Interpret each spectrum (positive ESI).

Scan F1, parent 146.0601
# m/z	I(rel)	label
146.0601	10000	C9H8NO+ (precursor)
128.0495	2081	C9H6N+ loss of H2O
122.0193	1410
118.0651	697	C8H8N+ loss of CO
123.9643	641
121.9661	527
91.0543	292	C7H7+ loss of C2HNO
124.0151	199
56.9652	150
117.0698	134
129.0530	128
84.0151	121
97.0076	109
81.0144	105
64.9276	103
119.0493	100	C8H7O+ loss of HCN
62.9295	98
84.0809	92
84.9598	87
123.0225	84
85.0285	71
72.0811	67
Best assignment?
Composition C9H8NO+; not identified further. Eluted at 114 s.

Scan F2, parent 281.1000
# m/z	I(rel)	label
191.0703	10000	C11H11O3+ loss of C3H6O3
206.0576	3530	C11H10O4+•
221.0807	3442	C12H13O4+ loss of C2H4O2
281.1005	3198	C14H17O6+ (precursor)
151.0391	2935	C8H7O3+ loss of C6H10O3
103.0390	2188	C4H7O3+ loss of C10H10O3
193.0859	2109	C11H13O3+ loss of C3H4O3
167.0703	2102	C9H11O3+ loss of C5H6O3
179.0700	1277	C10H11O3+ loss of C4H6O3
217.0856	1204	C13H13O3+ loss of CH2O2 + H2O
245.0804	1163	C14H13O4+ loss of 2 H2O
162.0676	980
161.0598	923	C10H9O2+ loss of C4H8O4
219.0654	905	C12H11O4+ loss of C2H6O2
86.0966	862
84.0810	794
151.0756	776	C9H11O2+ loss of C5H6O4
61.0289	757	C2H5O2+
189.0544	731	C11H9O3+ loss of C3H8O3
133.0650	688	C9H9O+ loss of C5H8O5
235.1100	685
85.0285	671	C4H5O2+ loss of C10H12O4
Identity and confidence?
Composition C14H17O6+; not identified further. Eluted at 115 s.

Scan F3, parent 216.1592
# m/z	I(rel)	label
198.1489	10000	C11H20NO2+ loss of H2O
216.1597	3892	C11H22NO3+ (precursor)
86.0602	3701	C4H8NO+ loss of C7H14O2
170.1177	2700	C9H16NO2+ loss of C2H6O
87.0442	2512	C4H7O2+ loss of C7H15NO
180.1382	1409	C11H18NO+ loss of 2 H2O
84.0810	1136	C5H10N+ loss of C6H12O3
95.0855	1115	C7H11+ loss of C4H11NO3
102.0551	1052	C4H8NO2+ loss of C7H14O
130.1227	884	C7H16NO+ loss of C4H6O2
70.0655	799	C4H8N+ loss of C7H14O3
98.0601	775	C5H8NO+ loss of C6H14O2
152.1068	707	C9H14NO+ loss of C2H8O2
93.0700	700	C7H9+ loss of C4H13NO3
72.0811	654	C4H10N+ loss of C7H12O3
172.1331	585	C9H18NO2+ loss of C2H4O
135.1169	580	C10H15+ loss of CH7NO3
181.0863	549
86.0965	535	C5H12N+ loss of C6H10O3
121.0648	534	C8H9O+ loss of C3H13NO2
188.0700	527
81.0700	525	C6H9+ loss of C5H13NO3
Identity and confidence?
C11H22NO3+; most likely C11H21NO3 as [M+H]+. No structure assigned. Eluted at 117 s.
Ranked candidates for C11H21NO3 [M+H]+: CCC=CCCCNC(C(=O)O)C(C)O 0.09; GABA-C7:0, CCCCCCC(=O)NCCCC(=O)O (in silico) 0.06; 4-amino-5-oxoundecanoic acid, CCCCCCC(=O)C(N)CCC(=O)O 0.03; not listed 0.82

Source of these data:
Organism or sample type: Homo sapiens
Instrument: Q Exactive
This injection: method: C18 positive ESI, Q Exactive; material: feces; clinical group: healthy; extract: ethanol-water (9:1)
Title: Amerindians UrbanizationGradient
Keywords: feces, urine, skin, urban
